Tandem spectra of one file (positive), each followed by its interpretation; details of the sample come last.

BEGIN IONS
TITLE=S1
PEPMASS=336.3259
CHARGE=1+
336.323 100 precursor
319.297 57 C22H39O+ (loss of NH3)
301.287 16 C22H37+ (loss of H2O + NH3)
254.246 2
240.230 2 C15H30NO+ (loss of C7H12)
184.168 2 C11H22NO+ (loss of C11H20)
175.146 3 C13H19+ (loss of C9H23NO)
161.131 2
149.131 3 C11H17+ (loss of C11H25NO)
147.116 3 C11H15+ (loss of C11H27NO)
135.116 5 C10H15+
133.099 3
123.116 3 C9H15+
121.100 3 C9H13+
95.086 3 C7H11+
81.070 3 C6H9+
69.071 4
55.056 3
END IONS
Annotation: Best ion formula, uncertain: C22H42NO+. Confidence 0.83. Eluted at 3.9 min.

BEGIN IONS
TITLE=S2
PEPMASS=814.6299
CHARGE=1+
814.632 100 precursor
799.666 37
761.586 1
185.075 1
184.073 31 C5H15NO4P+
END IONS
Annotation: PC 38:2, C46H88NO8P, [M+H]+; phosphatidylcholine by its class-specific fragments. Sum composition; the individual chains are not resolved. Eluted at 7.7 min.

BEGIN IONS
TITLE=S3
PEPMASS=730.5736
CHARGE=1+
730.573 84 precursor
589.588 3
589.552 13 C39H73O3+ (loss of C2H8NO4P)
466.328 2
462.293 3
413.264 100 C19H42O7P+
392.292 27
369.350 2
339.289 50 C21H39O3+
301.139 5 C11H26O7P+
184.071 5
135.116 2
END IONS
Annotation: Ion formula C41H81NO7P+; adduct and structure open. Class: Glycerophospholipids. Confidence 0.99. Eluted at 7.8 min.

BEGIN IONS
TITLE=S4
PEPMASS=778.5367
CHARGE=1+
778.533 100 precursor
719.458 12 C41H68O8P+ (loss of C3H9N)
703.572 17
685.562 2
595.466 10
573.486 2
184.073 67 C5H15NO4P+
146.981 2
124.999 3 C2H6O4P+
END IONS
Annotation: Lipid PC 36:6 (C44H76NO8P, [M+H]+); chains and positions are not fixed. Confidence 0.95. Eluted at 5.9 min.

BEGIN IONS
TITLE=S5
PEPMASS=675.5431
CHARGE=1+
675.539 79 precursor
670.465 24
653.436 55
621.344 34
621.286 2
519.371 4
492.441 7 C31H58NO3+ (loss of C6H18NO3P)
492.401 5
469.364 100
447.345 7
429.371 13
385.296 5
225.067 2
184.072 55 C5H15NO4P+
119.085 5 C9H11+
END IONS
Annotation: [M+H]+ of SM 32:1;O2, C37H75N2O6P (rule-based lipid annotation). Only the total of carbons and double bonds is known. Eluted at 5.5 min.

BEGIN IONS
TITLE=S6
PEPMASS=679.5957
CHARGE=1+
679.590 3 precursor
638.570 23 C39H76NO5+ (loss of C2H3N)
621.539 3
603.533 100 C39H71O4+ (loss of C2H8N2O)
548.506 2
475.414 3
419.350 2
341.305 7 C21H41O3+
339.288 33 C21H39O3+
337.272 7 C21H37O3+
END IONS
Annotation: Ion formula C41H79N2O5+; adduct and structure open. Another ion of the same compound would help confirm this. Confidence 0.90. Eluted at 8.1 min.

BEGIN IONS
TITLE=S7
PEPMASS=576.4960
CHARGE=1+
576.494 39 precursor
559.467 45
541.457 6 C36H61O3+ (loss of H2O + NH3)
523.455 2
447.345 2
436.340 100 C26H46NO4+ (loss of C10H20)
391.282 83 C24H39O4+ (loss of C12H27N)
279.230 47 C18H31O2+
279.156 15
209.079 5
191.068 5
167.033 12 C8H7O4+
149.022 46 C8H5O3+
137.133 2
END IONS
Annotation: Ion formula C36H66NO4+; adduct and structure open. Confidence 0.96. Eluted at 4.0 min.

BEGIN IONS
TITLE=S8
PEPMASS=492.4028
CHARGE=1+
492.400 19 precursor
478.387 100 C29H52NO4+ (loss of CH2)
475.305 4
419.238 3
394.379 6
391.282 44 C24H39O4+ (loss of C6H15N)
363.164 2
311.302 3
307.112 6
279.163 10
229.000 3
209.080 8 C11H13O4+
191.071 3
181.051 4
167.035 5
149.023 26 C8H5O3+
102.128 56 C6H16N+
60.083 2
END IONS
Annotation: Ion formula C30H54NO4+; adduct and structure open. Confidence 0.93. Eluted at 3.9 min.

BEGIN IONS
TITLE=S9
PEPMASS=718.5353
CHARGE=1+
577.518 100 C37H69O4+ (loss of C2H8NO4P)
184.072 25 C5H15NO4P+
END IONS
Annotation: Ion formula C39H77NO8P+; adduct and structure open. Confidence 1.00. Eluted at 6.9 min.

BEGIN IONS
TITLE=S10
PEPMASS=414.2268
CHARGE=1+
414.228 27 precursor
397.200 60 C24H29O5+ (loss of NH3)
263.127 29 C15H19O4+ (loss of C9H13NO)
247.132 4 C15H19O3+ (loss of C9H13NO2)
217.122 3
207.101 3
199.110 3
159.116 4
135.079 27 C9H11O+
133.064 9 C9H9O+
129.054 4 C6H9O3+
119.085 100 C9H11+
117.069 2
END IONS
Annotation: Ion formula C24H32NO5+; adduct and structure open. Confidence 0.99. Eluted at 1.0 min.

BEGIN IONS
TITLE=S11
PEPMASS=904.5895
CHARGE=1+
904.590 16 precursor
887.564 14 C47H84O13P+ (loss of NH3)
627.534 100 C41H71O4+
341.305 4 C21H41O3+
END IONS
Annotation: Likely formula C47H83O13P ([M+NH4]+, ion C47H87NO13P+). Class: Glycerophospholipids. Confidence 0.99. Eluted at 5.9 min.

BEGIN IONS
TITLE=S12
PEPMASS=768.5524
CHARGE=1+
627.532 100 C41H71O4+ (loss of C2H8NO4P)
341.304 8 C21H41O3+
184.073 16 C5H15NO4P+
END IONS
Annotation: Ion formula C43H79NO8P+; adduct and structure open. Class: Glycerophospholipids. Confidence 0.99. Eluted at 7.1 min.

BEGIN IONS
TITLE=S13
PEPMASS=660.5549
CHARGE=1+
660.552 8 precursor
643.530 5 C41H71O5+ (loss of NH3)
636.554 63
625.516 5 C41H69O4+ (loss of H2O + NH3)
619.527 20 C39H71O5+ (loss of C2H3N)
601.515 100 C39H69O4+ (loss of C2H5NO)
391.287 4
383.329 2
339.287 75 C21H39O3+
337.272 65 C21H37O3+
287.236 2
263.234 4
END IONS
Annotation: Ion formula C41H74NO5+; adduct and structure open. Confidence 1.00. Eluted at 7.7 min.

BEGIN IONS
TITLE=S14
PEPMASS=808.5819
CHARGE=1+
808.581 100 precursor
806.043 1
790.569 35 C46H81NO7P+ (loss of H2O)
749.503 8
697.523 1
649.517 2
625.521 5
340.358 1
216.977 1
184.072 24 C5H15NO4P+
END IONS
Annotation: Likely formula C46H82NO8P ([M+H]+, ion C46H83NO8P+). Confidence 0.92. Eluted at 5.2 min.

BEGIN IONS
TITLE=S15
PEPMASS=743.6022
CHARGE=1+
743.602 100 precursor
740.521 63
716.519 25
602.518 9
599.501 77
575.502 37
313.273 7 C19H37O3+
184.072 51 C5H15NO4P+
END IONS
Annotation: Fragments are those of a sphingomyelin. Mass fits SM 37:2;O2, C42H83N2O6P, as [M+H]+. Sum composition; the individual chains are not resolved. Eluted at 6.5 min.

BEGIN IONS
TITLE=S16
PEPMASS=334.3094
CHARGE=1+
334.310 100 precursor
317.282 100 C22H37O+ (loss of NH3)
299.262 12
226.216 17 C14H28NO+ (loss of C8H12)
193.157 7 C13H21O+ (loss of C9H19N)
163.150 7
159.116 18 C12H15+ (loss of C10H25NO)
151.147 8 C11H19+ (loss of C11H21NO)
149.132 10 C11H17+ (loss of C11H23NO)
145.102 11
137.132 7 C10H17+ (loss of C12H23NO)
135.116 28 C10H15+ (loss of C12H25NO)
133.100 8 C10H13+
131.087 11
123.115 13
121.099 13
109.103 11
67.055 14
END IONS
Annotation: Ion formula C22H40NO+; adduct and structure open. Confidence 0.96. Eluted at 3.3 min.

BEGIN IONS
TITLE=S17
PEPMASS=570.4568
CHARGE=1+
570.457 100 precursor
568.634 1
553.430 5 C29H61O9+ (loss of NH3)
526.431 11
509.405 1
371.228 38 C16H35O9+ (loss of C13H29N)
327.201 6 C14H31O8+
283.175 1
221.137 1
177.112 6 C8H17O4+
133.085 9 C6H13O3+
89.060 3 C4H9O2+
END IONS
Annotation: Likely formula C29H60O9 ([M+NH4]+, ion C29H64NO9+). Confidence 0.94. Eluted at 2.0 min.
Possible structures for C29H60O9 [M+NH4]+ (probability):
CCCCCCCCCCCC(C)OCCOCCOCCOCCOCCOCCOCCOCCO (0.23)
CCCCCCCCCCCCCOCCOCCOCCOCCOCCOCCOCCOCCO (0.06)
CCCCCCC(CCCCCC)OCCOCCOCCOCCOCCOCCOCCOCCO (in silico) (0.03)
other (0.68)

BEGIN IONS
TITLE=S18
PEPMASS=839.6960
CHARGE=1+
839.694 100 precursor
836.992 1
821.688 1
780.609 2
684.199 20
656.616 1
643.525 8
429.087 4
359.028 3
355.069 1
239.093 1
184.073 22 C5H15NO4P+
END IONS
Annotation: Level 3: SM 44:3;O2 | C49H95N2O6P | [M+H]+. Sum composition; the individual chains are not resolved. Eluted at 8.1 min.

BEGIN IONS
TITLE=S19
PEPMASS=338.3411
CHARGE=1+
338.341 87 precursor
321.315 12 C22H41O+ (loss of NH3)
312.325 100 C20H42NO+ (loss of C2H2)
303.304 7 C22H39+ (loss of H2O + NH3)
149.132 3
135.115 4
69.071 2
57.072 3
END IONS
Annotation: Ion formula C22H44NO+; adduct and structure open. Confidence 1.00. Eluted at 4.4 min.

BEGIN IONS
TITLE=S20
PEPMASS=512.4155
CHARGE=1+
512.416 100 precursor
498.346 22
496.338 1
495.389 9 C26H55O8+ (loss of NH3)
480.335 2
327.202 49 C14H31O8+ (loss of C12H27N)
283.176 2
239.149 1
221.139 1
184.073 2
177.112 5 C8H17O4+
133.087 11 C6H13O3+
89.061 4
END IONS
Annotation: Likely formula C26H54O8 ([M+NH4]+, ion C26H58NO8+). Class: Organooxygen compounds. Confidence 0.95. Eluted at 1.7 min.
Possible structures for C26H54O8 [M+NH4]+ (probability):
Dodecylheptaglycol, CCCCCCCCCCCCOCCOCCOCCOCCOCCOCCOCCO (0.18)
CCCCCCCCCCC(C)OCCOCCOCCOCCOCCOCCOCCO (in silico) (0.07)
CCCCCCCC(CCCC)OCCOCCOCCOCCOCCOCCOCCO (0.06)
other (0.69)

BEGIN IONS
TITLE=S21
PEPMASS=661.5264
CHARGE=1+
661.525 100 precursor
643.513 1
184.072 48 C5H15NO4P+
END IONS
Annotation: Likely formula C36H73N2O6P ([M+H]+, ion C36H74N2O6P+). Confidence 0.99. Eluted at 4.9 min.

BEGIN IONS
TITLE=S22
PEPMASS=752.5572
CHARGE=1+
752.554 100 precursor
746.603 35
734.545 2
611.537 13 C41H71O3+ (loss of C2H8NO4P)
484.279 3 C25H43NO6P+
466.326 1
392.292 24
361.273 40 C23H37O3+
307.298 1
294.314 1
269.225 1
203.179 1
184.073 9 C5H15NO4P+
END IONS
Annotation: Ion formula C43H79NO7P+; adduct and structure open. Confidence 0.99. Eluted at 7.4 min.

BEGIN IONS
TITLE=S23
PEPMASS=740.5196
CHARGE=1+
740.521 52 precursor
716.521 51
599.502 61 C39H67O4+ (loss of C2H8NO4P)
575.502 100 C37H67O4+ (loss of C4H8NO4P)
313.273 6 C19H37O3+
184.072 2
END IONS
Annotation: Lipid: PE 36:4 (C41H74NO8P, [M+H]+). Eluted at 6.5 min.

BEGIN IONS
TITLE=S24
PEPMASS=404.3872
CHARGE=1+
404.387 3 precursor
369.350 100 C27H45+ (loss of H2O + NH3)
287.270 3
259.243 3
257.224 2
243.208 3
229.193 3
203.176 2
201.167 3
175.147 7 C13H19+
163.149 2
161.131 10
149.132 5 C11H17+
147.116 13 C11H15+
135.116 12 C10H15+
133.100 4
121.104 3
119.082 2
END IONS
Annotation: Ion formula C27H50NO+; adduct and structure open. Confidence 0.98. Eluted at 6.0 min.

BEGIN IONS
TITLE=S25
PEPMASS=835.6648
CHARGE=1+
835.662 100 precursor
832.989 1
814.683 12
776.590 17 C44H84NNaO6P+ (loss of C3H9N)
652.597 9
185.075 1
184.073 4
END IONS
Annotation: Lipid SM 42:2;O2 (C47H93N2O6P, [M+Na]+); chains and positions are not fixed. Confidence 0.92. Eluted at 7.9 min.

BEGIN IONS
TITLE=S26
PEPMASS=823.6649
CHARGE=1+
823.661 100 precursor
821.019 1
803.687 14
801.679 2
764.589 20 C43H84NNaO6P+ (loss of C3H9N)
640.596 10
184.072 2
END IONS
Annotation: Likely formula C46H93N2O6P ([M+Na]+, ion C46H93N2NaO6P+). Confidence 0.97. Eluted at 8.3 min.

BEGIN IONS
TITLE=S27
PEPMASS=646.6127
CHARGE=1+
646.609 27 precursor
628.599 100 C42H78NO2+ (loss of H2O)
610.589 10 C42H76NO+ (loss of 2 H2O)
598.590 3
282.277 4 C18H36NO+
280.262 4
264.267 29 C18H34N+
262.251 22 C18H32N+
252.267 3
END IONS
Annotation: Ion formula C42H80NO3+; adduct and structure open. Confidence 0.99. Eluted at 8.2 min.

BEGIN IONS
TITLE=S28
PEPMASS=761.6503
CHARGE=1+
761.642 100 precursor
750.555 56
708.510 37
663.450 26
660.552 5
643.529 4
636.553 29
625.508 5
619.525 10
607.387 13
601.517 48
551.326 9
495.262 5
391.285 3
339.289 22 C21H39O3+
337.272 17 C21H37O3+
185.075 9
184.072 84 C5H15NO4P+
END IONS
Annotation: sphingomyelin; SM 38:0;O2; C43H89N2O6P; [M+H]+. Sum composition; the individual chains are not resolved. Eluted at 7.7 min.

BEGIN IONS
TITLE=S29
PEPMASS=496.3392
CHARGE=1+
496.339 100 precursor
494.756 3
478.329 31 C24H49NO6P+ (loss of H2O)
468.390 2
419.255 2
313.274 5 C19H37O3+ (loss of C5H14NO4P)
283.177 2
258.111 2
184.074 58 C5H15NO4P+
125.000 4 C2H6O4P+
104.109 10
86.099 2
END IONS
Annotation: LPC 16:0, C24H50NO7P, [M+H]+ (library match). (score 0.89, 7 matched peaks). Eluted at 1.6 min.

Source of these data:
Species: Homo sapiens
Sample metadata: material: plasma
Project: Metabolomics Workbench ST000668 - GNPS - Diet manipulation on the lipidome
